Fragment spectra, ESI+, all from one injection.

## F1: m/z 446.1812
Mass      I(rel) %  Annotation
85.029    3
119.049   6         C8H7O+
121.065   20        C8H9O+
147.044   100       C9H7O2+
150.091   7         C9H12NO+
190.123   5         C12H16NO+
284.128   44        C17H18NO3+
Composition C23H28NO8+; not identified further. Estimated probability 1.00. tR 84 s.

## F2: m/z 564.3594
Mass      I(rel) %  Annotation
87.044    10        C4H7O2+
89.060    100       C4H9O2+
131.070   4         C6H11O3+
133.086   58        C6H13O3+
177.112   18        C8H17O4+
547.331   5
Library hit: dodecaethylene glycol; C24H50O13; [M+NH4]+; OCCOCCOCCOCCOCCOCCOCCOCCOCCOCCOCCOCCO. tR 84 s.

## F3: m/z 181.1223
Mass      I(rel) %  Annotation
83.049    32        C5H7O+ loss of C6H10O
95.049    10        C6H7O+ loss of C5H10O
97.065    16        C6H9O+ loss of C5H8O
107.085   8         C8H11+ loss of C3H6O2
116.972   16
121.101   10
125.060   58        C7H9O2+ loss of C4H8
145.101   10        C11H13+ loss of 2 H2O
163.112   100       C11H15O+ loss of H2O
181.122   38        C11H17O2+ (precursor)
Likely formula C11H16O2 ([M+H]+, ion C11H17O2+). Estimated probability 0.95. tR 90 s.
Candidates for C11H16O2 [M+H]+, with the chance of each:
  3-methyl-1-(7-oxabicyclo[2.2.1]heptan-2-yl)but-2-en-1-one, CC(C)=CC(=O)C1CC2CCC1O2: 0.06
  2,2-dimethyl-5,6,7,8-tetrahydro-3H-chromen-4-one, CC1(C)CC(=O)C2=C(CCCC2)O1: 0.06
  CC(C)=CC(=O)CC1CCCC1=O (in silico): 0.03
  not listed: 0.85

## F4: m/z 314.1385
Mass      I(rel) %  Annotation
91.054    3         C7H7+ benzyl/tropylium
93.070    6         C7H9+
103.054   4         C8H7+
117.034   11        C8H5O+
120.081   4
121.065   42        C8H9O+
145.028   46        C9H5O2+
149.059   3         C9H9O2+
177.055   100       C10H9O3+ feruloyl acylium
314.139   22        C18H20NO4+ (precursor)
Neutral formula C18H19NO4 ([M+H]+); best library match feruloyltyramine, SMILES COc1cc(C=CC(=O)NCCc2ccc(O)cc2)ccc1O. tR 92 s.

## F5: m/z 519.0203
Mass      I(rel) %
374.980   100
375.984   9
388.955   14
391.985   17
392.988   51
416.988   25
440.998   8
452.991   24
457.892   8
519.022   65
No annotation. tR 93 s.

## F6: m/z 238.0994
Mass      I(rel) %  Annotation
71.073    5
72.081    7         C4H10N+
103.055   3         C8H7+
131.073   17        C9H9N+•
132.081   4         C9H10N+
139.031   25        C8H8Cl+ loss of C5H9NO
166.042   13        C9H9ClN+ loss of C4H8O
167.028   3
167.050   23        C9H10ClN+•
238.099   100       C13H17ClNO+ (precursor)
Composition C13H17ClNO+; not identified further. Likely class: Oxazinanes. Estimated probability 1.00. tR 96 s.

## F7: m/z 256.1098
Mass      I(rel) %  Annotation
71.073    4
72.081    4         C4H10N+
131.073   13        C9H9N+•
139.031   19        C8H8Cl+
166.042   12        C9H9ClN+ loss of C4H10O2
167.027   4
167.050   18        C9H10ClN+•
184.052   6         C9H11ClNO+ loss of C4H8O
232.927   5
238.099   100       C13H17ClNO+ loss of H2O
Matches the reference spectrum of Radafaxine. Formula C13H18ClNO2, ion [M+H]+, structure CC1NC(C)(C)COC1(O)c1cccc(Cl)c1. Ambiguous: hydroxybupropion (CC(NC(C)(C)CO)C(=O)c1cccc(Cl)c1) fits too. tR 96 s.

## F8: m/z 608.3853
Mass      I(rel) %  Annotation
87.044    14        C4H7O2+
89.060    100       C4H9O2+
131.070   4
133.086   57        C6H13O3+
175.097   4
177.112   20        C8H17O4+
181.790   3
221.138   4         C10H21O5+
374.371   3
591.361   5
C26H54O14, [M+NH4]+: HO-PEG13-OH or an isomer (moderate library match). OCCOCCOCCOCCOCCOCCOCCOCCOCCOCCOCCOCCOCCO. tR 97 s.

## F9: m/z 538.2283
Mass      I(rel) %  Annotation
137.060   100       C8H9O2+
161.060   22        C10H9O2+
169.172   7
175.075   33        C11H11O2+
187.075   17        C12H11O2+
251.106   14
279.101   16        C18H15O3+
311.128   25        C19H19O4+
323.129   9
492.582   7
Formula C26H32O11, ion [M+NH4]+. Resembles Dehydrodiconiferyl alcohol 4-O-beta-D-glucopyranoside (COc1cc(C2Oc3c(OC)cc(C=CCO)cc3C2CO)ccc1OC1OC(CO)C(O)C(O)C1O) but not peak for peak; possibly an isomer. tR 97 s.

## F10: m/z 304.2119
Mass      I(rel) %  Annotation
85.029    100       C4H5O2+
97.101    3
103.039   4         C4H7O3+
125.096   7         C8H13O+
145.049   6         C6H9O4+
226.893   5
227.128   4
230.052   6
258.049   5
304.212   58        C15H30NO5+ (precursor)
acylcarnitine; CAR 8:0;O; C15H29NO5; [M+H]+. The places of the oxygens and of any double bond are not determined. tR 97 s.

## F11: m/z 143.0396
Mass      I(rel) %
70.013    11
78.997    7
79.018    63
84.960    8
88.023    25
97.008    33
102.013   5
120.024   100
No annotation. tR 100 s.

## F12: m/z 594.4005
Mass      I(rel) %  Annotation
84.081    21        C5H10N+
85.028    10        C4H5O2+
91.039    11        C3H7O3+
145.101   10        C11H13+
147.117   17        C11H15+
161.132   37        C12H17+
255.211   50        C19H27+
435.273   24        C25H39O6+
576.389   100       C33H54NO7+ loss of H2O
594.399   29        C33H56NO8+ (precursor)
Likely formula C33H55NO8 ([M+H]+, ion C33H56NO8+). Estimated probability 0.97. tR 102 s.
Candidates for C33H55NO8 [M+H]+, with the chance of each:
  CC1CNC2(OC3CC4C5CCC6CC(OC7OC(CO)C(O)C(O)C7O)CCC6(C)C5CCC4(C)C3C2C)C(O)C1 (in silico): 0.12
  not listed: 0.88

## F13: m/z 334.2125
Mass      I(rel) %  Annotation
79.054    5         C6H7+
86.060    18        C4H8NO+
96.081    5         C6H10N+
98.060    24        C5H8NO+
124.076   93        C7H10NO+
136.112   4         C9H14N+
164.107   100       C10H14NO+
209.128   32        C11H17N2O2+
249.160   25        C14H21N2O2+ loss of C4H7NO
Likely formula C18H27N3O3 ([M+H]+, ion C18H28N3O3+). Estimated probability 0.92. tR 103 s.
Candidates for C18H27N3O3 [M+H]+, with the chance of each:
  O=C1CCCN1C=CCC(CCN1CCCC1=O)N1CCCC1=O (in silico): 0.07
  O=C1CCCN1C1CC(N2CCCC2=O)CC(N2CCCC2=O)C1 (in silico): 0.03
  not listed: 0.90

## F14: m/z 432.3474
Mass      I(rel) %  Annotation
84.081    11        C5H10N+
131.086   4
147.117   8         C11H15+
159.117   6         C12H15+
161.132   33        C12H17+
255.211   20        C19H27+
273.221   50        C19H29O+
414.337   100       C27H44NO2+ loss of H2O
415.320   7         C27H43O3+ loss of NH3
432.347   37        C27H46NO3+ (precursor)
Likely formula C27H45NO3 ([M+H]+, ion C27H46NO3+). Likely class: Steroids and steroid derivatives. Estimated probability 0.98. tR 103 s.
Candidates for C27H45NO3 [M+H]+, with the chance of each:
  CC1CNC2(OC3CC4C5CCC6CC(O)CCC6(C)C5CCC4(C)C3C2C)C(O)C1: 0.10
  not listed: 0.90

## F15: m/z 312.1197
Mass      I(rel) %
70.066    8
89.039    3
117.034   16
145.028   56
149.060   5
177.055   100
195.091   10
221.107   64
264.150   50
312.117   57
Unknown. tR 105 s.

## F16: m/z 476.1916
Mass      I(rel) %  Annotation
89.059    4
92.036    4
114.117   5
121.065   31        C8H9O+
145.028   35        C9H5O2+
177.055   100       C10H9O3+
236.808   5
314.139   69        C18H20NO4+
330.684   5
452.780   6
Likely formula C24H29NO9 ([M+H]+, ion C24H30NO9+). Estimated probability 0.99. tR 106 s.
Candidates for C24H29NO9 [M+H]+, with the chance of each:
  COc1cc(C=CC(=O)NCCc2ccc(O)cc2)ccc1OC1OC(CO)C(O)C(O)C1O: 0.47
  N-feruloyl tyramine-4-O-glucoside, COc1cc(C=CC(=O)NCCc2ccc(OC3OC(CO)C(O)C(O)C3O)cc2)ccc1O: 0.30
  not listed: 0.23

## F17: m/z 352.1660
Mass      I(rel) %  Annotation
103.054   4         C8H7+
120.081   100       C8H10N+ phenylalanine immonium
146.060   15        C9H8NO+
159.092   3         C10H11N2+ tryptophan immonium
175.086   4         C10H11N2O+
188.071   48        C11H10NO2+
205.097   27        C11H13N2O2+
352.166   8         C20H22N3O3+ (precursor)
Putatively H-phe-trp-oh (C20H21N3O3, [M+H]+): NC(Cc1ccccc1)C(=O)NC(Cc1c[nH]c2ccccc12)C(=O)O. tR 108 s.

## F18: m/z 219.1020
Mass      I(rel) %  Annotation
129.070   23        C10H9+ loss of C3H6O3
131.086   35        C10H11+ loss of C3H4O3
141.070   29        C11H9+ loss of C2H6O3
159.080   27        C11H11O+ loss of C2H4O2
172.953   16
174.068   66        C11H10O2+•
186.067   18        C12H10O2+•
189.091   100       C12H13O2+ loss of CH2O
201.091   33        C13H13O2+ loss of H2O
219.101   94        C13H15O3+ (precursor)
Composition C13H15O3+; not identified further. Estimated probability 1.00. tR 109 s.

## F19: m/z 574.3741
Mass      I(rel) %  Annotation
84.081    36        C5H10N+
85.028    4         C4H5O2+
91.039    3         C3H7O3+
112.076   68        C6H10NO+
124.112   8         C8H14N+
140.107   3         C8H14NO+
145.101   4         C11H13+
157.101   6         C12H13+
253.195   6         C19H25+
574.373   100       C33H52NO7+ (precursor)
Composition C33H52NO7+; not identified further. Estimated probability 0.93. tR 110 s.

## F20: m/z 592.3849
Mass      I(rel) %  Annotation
84.081    25        C5H10N+
86.983    3
112.076   56        C6H10NO+
157.102   7         C12H13+
159.117   4
223.191   3
253.195   6         C19H25+
574.374   100       C33H52NO7+ loss of H2O
592.384   7         C33H54NO8+ (precursor)
Likely formula C33H53NO8 ([M+H]+, ion C33H54NO8+). Estimated probability 0.78. tR 111 s.

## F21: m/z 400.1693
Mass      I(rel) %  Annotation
158.118   4         C8H16NO2+
221.107   100       C15H13N2+
247.123   12        C17H15N2+
269.074   7         C15H13N2OS+
352.202   20        C21H26N3O2+ loss of OS
400.169   27        C21H26N3O3S+ (precursor)
Level 2: Quetiapine Sulfoxide | C21H25N3O3S | [M+H]+ | [O-][S+]1c2ccccc2N=C(N2CCN(CCOCCO)CC2)c2ccccc21. tR 111 s.

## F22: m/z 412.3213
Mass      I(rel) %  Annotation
84.081    13        C5H10N+
109.101   2         C8H13+
112.076   43        C6H10NO+
121.101   3
124.112   4         C8H14N+
157.101   4         C12H13+
176.063   2
253.195   5         C19H25+
402.490   2
412.321   100       C27H42NO2+ (precursor)
Composition C27H42NO2+; not identified further. Estimated probability 1.00. tR 112 s.

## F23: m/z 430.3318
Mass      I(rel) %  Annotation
84.081    10        C5H10N+
112.076   27        C6H10NO+
253.196   9         C19H25+
273.222   7         C19H29O+
412.321   100       C27H42NO2+ loss of H2O
430.332   17        C27H44NO3+ (precursor)
Composition C27H44NO3+; not identified further. Estimated probability 1.00. tR 113 s.

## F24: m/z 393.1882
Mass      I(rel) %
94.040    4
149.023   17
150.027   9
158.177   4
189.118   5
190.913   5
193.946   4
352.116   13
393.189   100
Unassigned. tR 117 s.

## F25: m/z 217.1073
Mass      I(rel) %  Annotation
83.049    32        C5H7O+
89.060    10        C4H9O2+
101.060   16        C5H9O2+
111.044   67        C6H7O2+
113.060   7         C6H9O2+
127.075   8         C7H11O2+ loss of C3H6O3
129.055   20        C6H9O3+ loss of C4H8O2
155.070   100       C8H11O3+ loss of C2H6O2
173.081   59        C8H13O4+ loss of C2H4O
217.107   52        C10H17O5+ (precursor)
Composition C10H17O5+; not identified further. Estimated probability 0.99. tR 118 s.

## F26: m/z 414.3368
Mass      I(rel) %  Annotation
84.081    16        C5H10N+
107.085   2         C8H11+
112.076   38        C6H10NO+
124.112   4         C8H14N+
147.117   2         C11H15+
159.117   2         C12H15+
161.132   9         C12H17+
255.211   5         C19H27+
273.221   4         C19H29O+
414.337   100       C27H44NO2+ (precursor)
Composition C27H44NO2+; not identified further. Estimated probability 1.00. tR 118 s.

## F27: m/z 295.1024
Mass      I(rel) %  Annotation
71.013    6         C3H3O2+
73.029    100       C3H5O2+
85.029    57        C4H5O2+
87.044    6         C4H7O2+
97.028    71        C5H5O2+
109.028   3
115.039   73        C5H7O3+
127.039   14        C6H7O3+
133.050   13        C5H9O4+
145.050   12        C6H9O4+
Composition C11H19O9+; not identified further. Estimated probability 1.00. tR 119 s.

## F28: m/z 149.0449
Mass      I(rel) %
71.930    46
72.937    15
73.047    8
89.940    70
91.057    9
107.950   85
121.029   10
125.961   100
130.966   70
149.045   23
Unknown. tR 120 s.

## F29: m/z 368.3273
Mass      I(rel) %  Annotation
72.081    6         C4H10N+
100.112   100       C6H14N+
126.128   6         C8H16N+
280.227   13        C17H30NO2+ loss of C4H12N2
351.300   4         C21H39N2O2+ loss of NH3
368.327   4         C21H42N3O2+ (precursor)
Composition C21H42N3O2+; not identified further. Estimated probability 0.96. tR 122 s.

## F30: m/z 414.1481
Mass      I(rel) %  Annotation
84.081    12        C5H10N+
112.076   30        C6H10NO+
161.133   6         C12H17+
172.097   4         C8H14NO3+
221.107   100       C15H13N2+
247.123   10        C17H15N2+
269.074   8         C15H13N2OS+
273.222   4
366.180   15        C21H24N3O3+ loss of OS
414.149   26        C21H24N3O4S+ (precursor)
Likely formula C21H23N3O4S ([M+H]+, ion C21H24N3O4S+). Likely class: Benzothiazepines. Estimated probability 0.93. tR 123 s.
Candidates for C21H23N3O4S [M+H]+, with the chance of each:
  O=C(O)COCCN1CCN(C2=Nc3ccccc3S(=O)c3ccccc32)CC1 (in silico): 0.20
  not listed: 0.80

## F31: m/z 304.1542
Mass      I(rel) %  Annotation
82.065    21        C5H8N+
91.054    7         C7H7+
105.034   13        C7H5O+ benzoyl
108.081   9         C7H10N+
119.049   8         C8H7O+
150.091   10        C9H12NO+
182.118   100       C10H16NO2+
208.883   7
226.893   10
304.154   66        C17H22NO4+ (precursor)
[M+H]+ of Cocaine (C17H21NO4); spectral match. COC(=O)C1C(OC(=O)c2ccccc2)CC2CCC1N2C. tR 123 s.

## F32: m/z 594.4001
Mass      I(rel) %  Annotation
84.081    20        C5H10N+
91.039    7         C3H7O3+
145.101   8         C11H13+
147.117   13        C11H15+
161.132   23        C12H17+
255.211   34        C19H27+
287.056   11
435.276   13
576.390   100       C33H54NO7+ loss of H2O
594.399   31        C33H56NO8+ (precursor)
Likely formula C33H55NO8 ([M+H]+, ion C33H56NO8+). Estimated probability 0.97. tR 125 s.
Candidates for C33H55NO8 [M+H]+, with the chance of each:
  CC1CNC2(OC3CC4C5CCC6CC(OC7OC(CO)C(O)C(O)C7O)CCC6(C)C5CCC4(C)C3C2C)C(O)C1 (in silico): 0.12
  not listed: 0.88

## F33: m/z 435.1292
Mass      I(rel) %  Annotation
85.028    5         C4H5O2+
213.055   4
231.065   96        C13H11O4+
273.076   100       C15H13O5+
416.345   11
430.745   3
Composition C21H23O10+; not identified further. Estimated probability 0.97. tR 131 s.

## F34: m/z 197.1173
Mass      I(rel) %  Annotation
91.054    8         C7H7+
93.070    16        C7H9+
105.070   12        C8H9+ loss of C3H8O3
107.086   53        C8H11+ loss of C3H6O3
133.101   56        C10H13+ loss of CH2O2 + H2O
135.117   57        C10H15+ loss of CH2O3
151.112   6         C10H15O+ loss of CH2O2
161.096   37        C11H13O+ loss of 2 H2O
179.107   100       C11H15O2+ loss of H2O
197.117   82        C11H17O3+ (precursor)
Level 2: Loliolide | C11H16O3 | [M+H]+ | CC1(C)CC(O)CC2(C)OC(=O)C=C12. tR 132 s.

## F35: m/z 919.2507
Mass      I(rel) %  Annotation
85.029    5         C4H5O2+
97.028    18        C5H5O2+
145.028   20        C9H5O2+
149.023   4
167.034   15        C8H7O4+
177.055   48        C10H9O3+
217.086   4
245.081   4         C14H13O4+
291.087   9         C15H15O6+
303.050   100       C15H11O7+
Composition C42H47O23+; not identified further. Likely class: Flavonoids. Estimated probability 1.00. tR 135 s.

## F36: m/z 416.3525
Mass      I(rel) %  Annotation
70.065    5         C4H8N+
105.070   3         C8H9+
126.128   3         C8H16N+
147.117   4         C11H15+
159.117   3         C12H15+
161.132   21        C12H17+
255.211   11        C19H27+
273.221   8         C19H29O+
398.342   10        C27H44NO+ loss of H2O
416.352   100       C27H46NO2+ (precursor)
Level 2: Tomatidine | C27H45NO2 | [M+H]+ | CC1CCC2(NC1)OC1CC3C4CCC5CC(O)CCC5(C)C4CCC3(C)C1C2C. tR 137 s.

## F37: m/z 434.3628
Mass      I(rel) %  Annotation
126.128   5         C8H16N+
147.117   7         C11H15+
161.132   23        C12H17+
208.084   5
231.063   5
241.862   5
255.211   9
273.222   9         C19H29O+
398.342   11        C27H44NO+ loss of 2 H2O
416.352   100       C27H46NO2+ loss of H2O
Likely formula C27H47NO3 ([M+H]+, ion C27H48NO3+). Estimated probability 0.96. tR 139 s.

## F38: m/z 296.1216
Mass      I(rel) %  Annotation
70.065    7         C4H8N+
73.029    1
209.030   2
210.037   41        C13H8NS+ loss of C4H10N2
221.107   17        C15H13N2+ loss of C2H5NS
227.064   8         C13H11N2S+ loss of C4H7N
247.123   2         C17H15N2+ loss of H3NS
253.079   36        C15H13N2S+ loss of C2H5N
279.095   6         C17H15N2S+ loss of NH3
296.122   100       C17H18N3S+ (precursor)
C17H17N3S, [M+H]+, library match (level 2). SMILES c1ccc2c(c1)N=C(N1CCNCC1)c1ccccc1S2 A positional isomer or stereoisomer could give the same spectrum. tR 140 s.

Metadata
The study covers: Homo sapiens, Solanum lycopersicum
Acquired on: Q Exactive
Preparation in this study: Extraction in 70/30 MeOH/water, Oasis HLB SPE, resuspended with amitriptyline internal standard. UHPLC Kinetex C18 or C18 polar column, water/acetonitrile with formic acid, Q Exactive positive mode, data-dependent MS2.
Method: C18-polar chromatography, positive mode, Q Exactive
Group: mixture percent fecal 1_fecal 2_tomato_serum: 0_0_75_25
Material: mixture of extracts
Extract: 70/30 methanol/water, SPE
Data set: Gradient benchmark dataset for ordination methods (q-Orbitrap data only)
Keywords: non-targeted LC-MS/MS, metabolomics, Benchmarking dataset, Gradient benchmarking dataset
MassIVE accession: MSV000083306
